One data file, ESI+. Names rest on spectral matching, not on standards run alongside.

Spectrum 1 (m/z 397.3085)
**Strong (over 30%)** 255.2104 [C19H27+ loss of C8H14O2], 397.3091 [C27H41O2+ (precursor)]
**Medium (10 to 30%)** 81.0699 [C6H9+], 85.0648 [C5H9O+], 95.0854 [C7H11+], 107.0854 [C8H11+], 113.0596 [C6H9O2+], 121.1012 [C9H13+], 135.1167 [C10H15+], 145.1011 [C11H13+], 147.1166 [C11H15+], 159.1167 [C12H15+], 241.1949 [C18H25+ loss of C9H16O2], 379.2981 [C27H39O+ loss of H2O]
What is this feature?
Ion formula C27H41O2+; adduct and structure open. Confidence 0.99. Elutes at 7.4 min.

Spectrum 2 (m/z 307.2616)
**Strong (over 30%)** 111.0440 [C6H7O2+ loss of C14H28]
**Medium (10 to 30%)** 57.0702 [C4H9+], 69.0699 [C5H9+], 81.0698 [C6H9+], 83.0854 [C6H11+], 95.0854 [C7H11+], 97.1011 [C7H13+], 107.0854 [C8H11+], 109.1011 [C8H13+ loss of C12H22O2], 121.1011 [C9H13+ loss of C11H22O2], 135.1168 [C10H15+ loss of C10H20O2], 167.1066 [C10H15O2+ loss of C10H20], 181.1221 [C11H17O2+ loss of C9H18], 195.1378 [C12H19O2+ loss of C8H16]
What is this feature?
Ion formula C20H35O2+; adduct and structure open. Confidence 1.00. Elutes at 7.4 min.

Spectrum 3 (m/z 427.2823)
**Strong (over 30%)** 267.1740 [C19H23O+ loss of C8H16O3], 427.2821 [C27H39O4+ (precursor)]
**Medium (10 to 30%)** 409.2725 [C27H37O3+ loss of H2O]
**Weak (up to 10%)** 85.0647 [C5H9O+], 113.0597 [C6H9O2+], 131.0855 [C10H11+], 173.0959 [C12H13O+], 273.1844 [C18H25O2+ loss of C9H14O2], 297.2212 [C21H29O+ loss of C6H10O3], 324.3249, 351.2310 [C24H31O2+ loss of C3H8O2], 391.2632 [C27H35O2+ loss of 2 H2O]
Annotation?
Ion formula C27H39O4+; adduct and structure open. Confidence 0.99. Elutes at 7.5 min.

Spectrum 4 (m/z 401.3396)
**Strong (over 30%)** 365.3199 [C27H41+ loss of 2 H2O], 383.3306 [C27H43O+ loss of H2O], 401.3397 [C27H45O2+ (precursor)]
**Medium (10 to 30%)** 81.0698 [C6H9+], 95.0854 [C7H11+], 109.1012 [C8H13+], 145.1010 [C11H13+], 147.1166 [C11H15+], 213.1635 [C16H21+ loss of C11H24O2], 215.1791 [C16H23+ loss of C11H22O2], 241.1949 [C18H25+ loss of C9H20O2], 253.1949, 255.2104 [C19H27+ loss of C8H18O2], 271.2044 [C19H27O+ loss of C8H18O]
Annotation?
Ion formula C27H45O2+; adduct and structure open. Confidence 0.99. Elutes at 7.6 min.

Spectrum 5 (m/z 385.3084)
**Strong (over 30%)** 81.0698 [C6H9+], 95.0855 [C7H11+], 107.0855 [C8H11+], 109.1011 [C8H13+], 121.1011 [C9H13+], 135.1169 [C10H15+], 147.1166 [C11H15+], 149.1326 [C11H17+], 177.1636 [C13H21+], 189.1634 [C14H21+ loss of C12H20O2], 203.1793 [C15H23+ loss of C11H18O2]
**Medium (10 to 30%)** 133.1009 [C10H13+], 177.1275 [C12H17O+], 195.1378 [C12H19O2+ loss of C14H22]
Identity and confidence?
Ion formula C26H41O2+; adduct and structure open. Confidence 1.00. Elutes at 7.6 min.

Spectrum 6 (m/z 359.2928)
**Strong (over 30%)** 81.0699 [C6H9+], 95.0855 [C7H11+], 107.0855 [C8H11+], 109.1012 [C8H13+], 121.1012 [C9H13+], 135.1167 [C10H15+], 149.1324 [C11H17+], 163.1481 [C12H19+ loss of C12H20O2], 195.1379 [C12H19O2+ loss of C12H20], 359.2945 [C24H39O2+ (precursor)]
**Medium (10 to 30%)** 93.0699 [C7H9+], 177.1275 [C12H17O+ loss of C12H22O], 177.1638 [C13H21+ loss of C11H18O2], 249.1844 [C16H25O2+ loss of C8H14]
What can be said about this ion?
Neutral formula C24H40O3 ([M+H-H2O]+); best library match Lithocholic acid, SMILES CC(CCC(=O)O)C1CCC2C3CCC4CC(O)CCC4(C)C3CCC12C. Elutes at 7.7 min.

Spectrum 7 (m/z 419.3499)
**Strong (over 30%)** 69.0699 [C5H9+], 81.0698 [C6H9+], 99.0803 [C6H11O+], 255.2103, 257.2259 [C19H29+ loss of C8H18O3], 273.2207 [C19H29O+ loss of C8H18O2], 383.3300 [C27H43O+ loss of 2 H2O], 401.3410 [C27H45O2+ loss of H2O]
**Medium (10 to 30%)** 95.0854 [C7H11+], 109.1011 [C8H13+], 135.1167 [C10H15+], 147.1166 [C11H15+], 149.1322 [C11H17+], 161.1324 [C12H17+]
Identity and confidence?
Ion formula C27H47O3+; adduct and structure open. Confidence 1.00. Elutes at 7.7 min.

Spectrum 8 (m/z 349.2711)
**Strong (over 30%)** 293.2105 [C18H29O3+ loss of C4H8], 349.2724 [C22H37O3+ (precursor)]
**Medium (10 to 30%)** 123.0803 [C8H11O+]
**Weak (up to 10%)** 69.0699 [C5H9+], 81.0697 [C6H9+], 83.0853 [C6H11+], 95.0853 [C7H11+], 107.0855 [C8H11+], 121.1009 [C9H13+], 149.1323 [C11H17+], 179.1428 [C12H19O+ loss of C10H18O2], 275.2003 [C18H27O2+ loss of C4H10O], 289.2514 [C20H33O+ loss of C2H4O2], 331.2626 [C22H35O2+ loss of H2O]
What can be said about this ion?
Ion formula C22H37O3+; adduct and structure open. Confidence 0.99. Elutes at 7.8 min.

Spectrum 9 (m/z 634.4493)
**Strong (over 30%)** 71.0855 [C5H11+ from *CCCCC], 89.0596 [C4H9O2+ from *CCOCCO], 133.0859 [C6H13O3+ from *CCOCCOCCO]
**Medium (10 to 30%)** 57.0702 [C4H9+ from *CCCC], 85.1012 [C6H13+ from *CCCCCC], 87.0441 [C4H7O2+], 121.0648 [C8H9O+], 165.0912 [C10H13O2+], 177.1122 [C8H17O4+ from *CCOCCOCCOCCO], 247.2056 [C17H27O+ from *CCOc1ccc(CCCCCCCCC)cc1], 291.2316 [C19H31O2+ from *CCOCCOc1ccc(CCCCCCCCC)cc1]
**Weak (up to 10%)** 147.0808 [C10H11O+], 149.0962 [C10H13O+]
Which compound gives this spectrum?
C33H60O10, seen as [M+NH4]+. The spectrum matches Nonoxynol-9, CCCCCCCCCc1ccc(OCCOCCOCCOCCOCCOCCOCCOCCOCCO)cc1 (MSI level 2). A positional isomer or stereoisomer could give the same spectrum. Elutes at 7.8 min.

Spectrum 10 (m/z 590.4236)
**Strong (over 30%)** 71.0855 [C5H11+], 89.0596, 133.0858, 291.2317 [C19H31O2+]
**Medium (10 to 30%)** 57.0702 [C4H9+], 85.1011 [C6H13+], 87.0440 [C4H7O2+], 121.0648 [C8H9O+], 165.0908 [C10H13O2+], 247.2055 [C17H27O+]
**Weak (up to 10%)** 147.0804 [C10H11O+], 149.0959 [C10H13O+], 177.1118, 209.1176 [C12H17O3+]
What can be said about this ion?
C31H60NO9+; most likely C31H56O9 as [M+NH4]+. No structure assigned. Class: Phenol ethers. Confidence 0.98. Elutes at 7.8 min.
Ranked candidates for C31H56O9 [M+NH4]+: CCCCCCCCCc1ccc(OCCOCCOCCOCCOCCOCCOCCOCCO)cc1, p=0.42; CCCCCCC(C)(C)c1ccc(OCCOCCOCCOCCOCCOCCOCCOCCO)cc1, p=0.07; CCC(C)CCC(CC)c1ccc(OCCOCCOCCOCCOCCOCCOCCOCCO)cc1, p=0.03; something else, p=0.48

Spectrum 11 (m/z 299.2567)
**Strong (over 30%)** 57.0701 [C4H9+], 69.0699 [C5H9+], 71.0855 [C5H11+], 81.0698 [C6H9+], 83.0854 [C6H11+], 95.0854 [C7H11+], 97.1011 [C7H13+], 99.0803 [C6H11O+], 109.1011 [C8H13+ loss of C10H22O3], 111.1168 [C8H15+ loss of C10H20O3], 123.1167 [C9H15+ loss of C9H20O3]
**Medium (10 to 30%)** 55.0545 [C4H7+], 121.1010 [C9H13+ loss of C9H22O3], 149.1322 [C11H17+ loss of C7H18O3]
Annotation?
Ion formula C18H35O3+; adduct and structure open. Confidence 1.00. Elutes at 7.8 min.

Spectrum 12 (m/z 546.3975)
**Strong (over 30%)** 71.0857 [C5H11+], 89.0596, 133.0859, 165.0911 [C10H13O2+], 291.2320 [C19H31O2+]
**Medium (10 to 30%)** 57.0702 [C4H9+], 85.1012 [C6H13+], 87.0441 [C4H7O2+], 121.0647 [C8H9O+], 147.0809 [C10H11O+], 177.1123, 247.2056 [C17H27O+]
**Weak (up to 10%)** 209.1186
Annotation?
C29H56NO8+; most likely C29H52O8 as [M+NH4]+. No structure assigned. Class: Phenol ethers. Confidence 0.98. Elutes at 7.8 min.
Ranked candidates for C29H52O8 [M+NH4]+: CCCCCCCCCc1ccc(OCCOCCOCCOCCOCCOCCOCCO)cc1, p=0.49; CCCCCCC(C)(C)c1ccc(OCCOCCOCCOCCOCCOCCOCCO)cc1, p=0.06; CCC(C)CCC(CC)c1ccc(OCCOCCOCCOCCOCCOCCOCCO)cc1, p=0.05; CC(C)CCCCCCc1ccc(OCCOCCOCCOCCOCCOCCOCCO)cc1, p=0.03; something else, p=0.37

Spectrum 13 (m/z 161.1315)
**Strong (over 30%)** 161.1324 [C12H17+ (precursor)]
**Medium (10 to 30%)** 105.0697 [C8H9+ loss of C4H8], 119.0854 [C9H11+ loss of C3H6], 119.9571, 120.0555
**Weak (up to 10%)** 81.0697 [C6H9+ loss of C6H8], 93.0699 [C7H9+ loss of C5H8], 120.0934, 121.0637, 121.0947, 133.1012 [C10H13+ loss of C2H4], 137.9677, 138.0664, 139.1049
What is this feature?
Ion formula C12H17+; adduct and structure open. Confidence 0.92. Elutes at 7.8 min.

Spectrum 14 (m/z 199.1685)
**Strong (over 30%)** 69.0699 [C5H9+ loss of C7H14O2], 111.1168 [C8H15+ loss of C4H8O2], 115.9640, 117.9594
**Medium (10 to 30%)** 74.0964, 133.9745, 135.9701
**Weak (up to 10%)** 55.0545 [C4H7+ loss of C8H16O2], 71.0493 [C4H7O+ loss of C8H16O], 83.0854 [C6H11+ loss of C6H12O2], 116.9685, 156.9906, 158.1539, 158.9859
Best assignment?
Ion formula C12H23O2+; adduct and structure open. Confidence 0.95. Elutes at 8.1 min.

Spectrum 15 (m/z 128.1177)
**Strong (over 30%)** 70.0652 [C4H8N+ loss of C2H6N2], 88.0756, 111.0916 [C6H11N2+ loss of NH3]
**Medium (10 to 30%)** 85.0760 [C4H9N2+ loss of C2H5N], 128.1180 [C6H14N3+ (precursor)]
**Weak (up to 10%)** 58.0654 [C3H8N+ loss of C3H6N2], 59.0606 [C2H7N2+ loss of C4H7N], 85.0068
What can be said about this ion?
Ion formula C6H14N3+; adduct and structure open. Confidence 1.00. Elutes at 8.3 min.
Ranked candidates for C6H13N3 [M+H]+: 2-(2-methyl-4,5-dihydroimidazol-1-yl)ethanamine, CC1=NCCN1CCN, p=0.23; (2-methyl-1,4,5,6-tetrahydropyrimidin-6-yl)methanamine, CC1=NCCC(CN)N1, p=0.12; something else, p=0.65

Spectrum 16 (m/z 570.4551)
**Strong (over 30%)** 89.0596 [C4H9O2+], 133.0858 [C6H13O3+]
**Medium (10 to 30%)** 177.1118 [C8H17O4+]
What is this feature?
C29H64NO9+; most likely C29H60O9 as [M+NH4]+. No structure assigned. Confidence 0.95. Elutes at 8.4 min.
Ranked candidates for C29H60O9 [M+NH4]+: CCCCCCCCCCCC(C)OCCOCCOCCOCCOCCOCCOCCOCCO, p=0.26; CCCCCCCCCCCCCOCCOCCOCCOCCOCCOCCOCCOCCO, p=0.14; CCCCCCCCCCC(CC)OCCOCCOCCOCCOCCOCCOCCOCCO (in silico), p=0.04; CCCCCCC(CCCCCC)OCCOCCOCCOCCOCCOCCOCCOCCO (in silico), p=0.03; something else, p=0.53

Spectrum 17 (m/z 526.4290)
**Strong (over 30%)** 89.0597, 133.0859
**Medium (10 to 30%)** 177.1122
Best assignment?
C27H60NO8+; most likely C27H56O8 as [M+NH4]+. No structure assigned. Confidence 0.98. Elutes at 8.4 min.
Ranked candidates for C27H56O8 [M+NH4]+: CCCCCCCCCCCCCOCCOCCOCCOCCOCCOCCOCCO, p=0.19; CCCCCCCCCCCC(C)OCCOCCOCCOCCOCCOCCOCCO (in silico), p=0.10; something else, p=0.71

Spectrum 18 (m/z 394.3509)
**Strong (over 30%)** 89.0596, 133.0857, 195.1227 [C8H19O5+ loss of C13H29N]
**Medium (10 to 30%)** 107.0703 [C4H11O3+], 151.0964 [C6H15O4+], 177.1122
**Weak (up to 10%)** 348.3248
What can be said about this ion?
C21H48NO5+; most likely C21H44O5 as [M+NH4]+. No structure assigned. Class: Organooxygen compounds. Confidence 0.97. Elutes at 8.4 min.
Ranked candidates for C21H44O5 [M+NH4]+: 2-[2-[2-(2-tridecoxyethoxy)ethoxy]ethoxy]ethanol, CCCCCCCCCCCCCOCCOCCOCCOCCO, p=0.13; 2-[2-[2-(2-tridecan-7-yloxyethoxy)ethoxy]ethoxy]ethanol, CCCCCCC(CCCCCC)OCCOCCOCCOCCO, p=0.06; CCCCCCCCCCCC(C)OCCOCCOCCOCCO (in silico), p=0.04; something else, p=0.77

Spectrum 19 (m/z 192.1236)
**Strong (over 30%)** 149.0826 [C7H9N4+ loss of C2H5N], 151.0977 [C7H11N4+ loss of C2H3N], 192.1242 [C9H14N5+ (precursor)]
**Medium (10 to 30%)** 108.0555 [C5H6N3+ loss of C4H8N2], 110.0714 [C5H8N3+ loss of C4H6N2], 175.0979 [C9H11N4+ loss of NH3]
**Weak (up to 10%)** 81.0448 [C4H5N2+ loss of C5H9N3], 109.0759 [C6H9N2+ loss of C3H5N3], 121.1014, 134.0715 [C7H8N3+ loss of C2H6N2], 147.0940, 164.1068
Best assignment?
Ion formula C9H14N5+; adduct and structure open. Confidence 0.99. Elutes at 8.5 min.

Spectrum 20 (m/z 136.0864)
**Strong (over 30%)** 95.0603 [C5H7N2+ loss of C2H3N], 136.0869 [C7H10N3+ (precursor)]
**Medium (10 to 30%)** 96.0681, 109.0760 [C6H9N2+ loss of HCN], 134.0712
**Weak (up to 10%)** 54.0342 [C3H4N+ loss of C4H6N2], 68.0496 [C4H6N+ loss of C3H4N2], 81.0446 [C4H5N2+ loss of C3H5N], 93.0446 [C5H5N2+ loss of C2H5N], 94.0527 [C5H6N2+•], 108.0555 [C5H6N3+ loss of C2H4], 108.0682 [C6H8N2+•], 119.0604 [C7H7N2+ loss of NH3], 120.0556 [C6H6N3+ loss of CH4]
What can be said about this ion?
Ion formula C7H10N3+; adduct and structure open. Confidence 1.00. Elutes at 8.6 min.

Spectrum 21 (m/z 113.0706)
**Strong (over 30%)** 83.0603 [C4H7N2+ loss of CH2O], 113.0708 [C5H9N2O+ (precursor)]
**Medium (10 to 30%)** 54.0341 [C3H4N+ loss of C2H5NO]
**Weak (up to 10%)** 70.0652 [C4H8N+ loss of HNCO], 71.0604 [C3H7N2+ loss of C2H2O], 85.0760 [C4H9N2+ loss of CO]
What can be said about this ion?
Ion formula C5H9N2O+; adduct and structure open. Confidence 1.00. Elutes at 8.6 min.

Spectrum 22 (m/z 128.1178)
**Strong (over 30%)** 70.0652 [C4H8N+ loss of C2H6N2], 111.0916 [C6H11N2+ loss of NH3]
**Medium (10 to 30%)** 85.0760 [C4H9N2+ loss of C2H5N], 128.1181 [C6H14N3+ (precursor)]
**Weak (up to 10%)** 59.0606 [C2H7N2+ loss of C4H7N], 88.0757
What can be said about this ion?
Ion formula C6H14N3+; adduct and structure open. Confidence 1.00. Elutes at 8.6 min.
Ranked candidates for C6H13N3 [M+H]+: 2-(2-methyl-4,5-dihydroimidazol-1-yl)ethanamine, CC1=NCCN1CCN, p=0.10; something else, p=0.90

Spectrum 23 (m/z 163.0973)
**Strong (over 30%)** 54.0342 [C3H4N+ loss of C5H7N3], 81.0447 [C4H5N2+ loss of C4H6N2], 122.0712 [C6H8N3+ loss of C2H3N], 163.0977 [C8H11N4+ (precursor)]
**Medium (10 to 30%)** 121.0638 [C6H7N3+•], 123.0791 [C6H9N3+•], 136.0869 [C7H10N3+ loss of HCN], 140.0818
**Weak (up to 10%)** 82.0525, 95.0603 [C5H7N2+ loss of C3H4N2], 98.0713 [C4H8N3+ loss of C4H3N], 105.0334, 120.0557 [C6H6N3+ loss of C2H5N]
Best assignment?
Ion formula C8H11N4+; adduct and structure open. Confidence 1.00. Elutes at 8.7 min.

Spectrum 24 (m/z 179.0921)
**Strong (over 30%)** 137.0821 [C6H9N4+ loss of C2H2O], 179.0926 [C8H11N4O+ (precursor)]
**Medium (10 to 30%)** 56.0134 [C2H2NO+ loss of C6H9N3], 95.0603 [C5H7N2+ loss of C3H4N2O], 97.0396 [C4H5N2O+ loss of C4H6N2]
**Weak (up to 10%)** 138.0660 [C6H8N3O+ loss of C2H3N]
Annotation?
Best ion formula, uncertain: C8H11N4O+. Confidence 0.80. Elutes at 8.7 min.

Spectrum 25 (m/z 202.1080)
**Strong (over 30%)** 120.0556 [C6H6N3+ loss of C4H6N2], 161.0821 [C8H9N4+ loss of C2H3N], 202.1084 [C10H12N5+ (precursor)]
**Medium (10 to 30%)** 179.0925
**Weak (up to 10%)** 79.0292 [C4H3N2+ loss of C6H9N3], 134.0711 [C7H8N3+ loss of C3H4N2], 138.0663, 160.0743
Annotation?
Ion formula C10H12N5+; adduct and structure open. Confidence 0.99. Elutes at 8.7 min.

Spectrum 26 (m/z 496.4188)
**Strong (over 30%)** 89.0597, 133.0860
**Medium (10 to 30%)** 177.1122
**Weak (up to 10%)** 283.1748 [C12H27O7+]
What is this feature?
C26H58NO7+; most likely C26H54O7 as [M+NH4]+. No structure assigned. Confidence 0.91. Elutes at 8.7 min.
Ranked candidates for C26H54O7 [M+NH4]+: 3,6,9,12,15,18-Hexaoxadotriacontan-1-ol, CCCCCCCCCCCCCCOCCOCCOCCOCCOCCOCCO, p=0.30; CCCCCCCCCCCCC(C)OCCOCCOCCOCCOCCOCCO (in silico), p=0.07; something else, p=0.63

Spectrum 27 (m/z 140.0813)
**Strong (over 30%)** 98.0712 [C4H8N3+ loss of C2H2O], 99.0552 [C4H7N2O+ loss of C2H3N], 122.0712 [C6H8N3+ loss of H2O], 140.0817 [C6H10N3O+ (precursor)]
**Medium (10 to 30%)** 58.0290 [C2H4NO+ loss of C4H6N2]
**Weak (up to 10%)** 57.0450 [C2H5N2+ loss of C4H5NO], 116.9719
Best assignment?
Ion formula C6H10N3O+; adduct and structure open. Confidence 1.00. Elutes at 8.8 min.

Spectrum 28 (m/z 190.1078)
**Strong (over 30%)** 107.0602 [C6H7N2+ loss of C3H5N3], 148.0864 [C8H10N3+ loss of CH2N2], 149.0820 [C7H9N4+ loss of C2H3N], 190.1081 [C9H12N5+ (precursor)]
**Medium (10 to 30%)** 67.0293 [C3H3N2+ loss of C6H9N3], 80.0496 [C5H6N+ loss of C4H6N4], 108.0555 [C5H6N3+ loss of C4H6N2]
**Weak (up to 10%)** 107.9667, 122.0713 [C6H8N3+ loss of C3H4N2], 124.0871 [C6H10N3+ loss of C3H2N2], 147.0665 [C7H7N4+ loss of C2H5N], 150.0894, 163.0974 [C8H11N4+ loss of HCN], 173.0823 [C9H9N4+ loss of NH3]
Best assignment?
Ion formula C9H12N5+; adduct and structure open. Confidence 1.00. Elutes at 8.8 min.

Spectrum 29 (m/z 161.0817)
**Strong (over 30%)** 120.0556 [C6H6N3+ loss of C2H3N], 161.0821 [C8H9N4+ (precursor)]
**Medium (10 to 30%)** 121.0635 [C6H7N3+•], 138.0661
**Weak (up to 10%)** 79.0290 [C4H3N2+ loss of C4H6N2], 93.0447 [C5H5N2+ loss of C3H4N2], 133.0634, 134.0714 [C7H8N3+ loss of HCN]
Best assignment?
Ion formula C8H9N4+; adduct and structure open. Confidence 1.00. Elutes at 8.8 min.

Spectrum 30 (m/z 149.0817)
**Strong (over 30%)** 67.0292 [C3H3N2+ loss of C4H6N2], 108.0681 [C6H8N2+•]
**Medium (10 to 30%)** 107.0603 [C6H7N2+ loss of CH2N2], 149.0821 [C7H9N4+ (precursor)]
**Weak (up to 10%)** 108.0562 [C5H6N3+ loss of C2H3N], 109.0761 [C6H9N2+ loss of CN2], 122.0712 [C6H8N3+ loss of HCN]
What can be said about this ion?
Ion formula C7H9N4+; adduct and structure open. Confidence 1.00. Elutes at 8.8 min.

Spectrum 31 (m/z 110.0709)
**Strong (over 30%)** 110.0712 [C5H8N3+ (precursor)]
**Medium (10 to 30%)** 68.0496 [C4H6N+ loss of CH2N2], 69.0448 [C3H5N2+ loss of C2H3N]
**Weak (up to 10%)** 54.0342 [C3H4N+ loss of C2H4N2], 56.0497 [C3H6N+ loss of C2H2N2], 70.0651 [C4H8N+ loss of CN2], 81.0448 [C4H5N2+ loss of CH3N], 82.0650, 83.0603 [C4H7N2+ loss of HCN], 93.0447 [C5H5N2+ loss of NH3], 95.0602
What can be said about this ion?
Ion formula C5H8N3+; adduct and structure open. Confidence 1.00. Elutes at 8.8 min.

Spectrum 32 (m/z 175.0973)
**Strong (over 30%)** 134.0712 [C7H8N3+ loss of C2H3N], 135.0790 [C7H9N3+•], 175.0977 [C9H11N4+ (precursor)]
**Medium (10 to 30%)** 93.0448 [C5H5N2+ loss of C4H6N2], 111.0552, 133.0634 [C7H7N3+•], 148.0864 [C8H10N3+ loss of HCN]
**Weak (up to 10%)** 83.0602 [C4H7N2+ loss of C5H4N2], 107.0602 [C6H7N2+ loss of C3H4N2], 120.0555 [C6H6N3+ loss of C3H5N], 122.0711 [C6H8N3+ loss of C3H3N], 132.0558 [C7H6N3+ loss of C2H5N], 133.0516 [C6H5N4+ loss of C3H6], 173.0821
What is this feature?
Ion formula C9H11N4+; adduct and structure open. Confidence 0.97. Elutes at 8.8 min.

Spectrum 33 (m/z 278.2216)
**Strong (over 30%)** 81.0700 [C6H9+ loss of C10H19N3O], 95.0855 [C7H11+ loss of C9H17N3O], 278.2224 [C16H28N3O+ (precursor)]
**Medium (10 to 30%)** 69.0701 [C5H9+], 83.0852 [C6H11+ loss of C10H17N3O]
**Weak (up to 10%)** 67.8984, 196.1696 [C12H22NO+ loss of C4H6N2]
What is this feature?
Best ion formula, uncertain: C16H28N3O+. Confidence 0.79. Elutes at 8.9 min.

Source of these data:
Species: Capra hircus
Mass spectrometer: Q Exactive
Method: LC-MS/MS, Q Exactive, DDA
Material: feces
Extract: 50% methanol
Project: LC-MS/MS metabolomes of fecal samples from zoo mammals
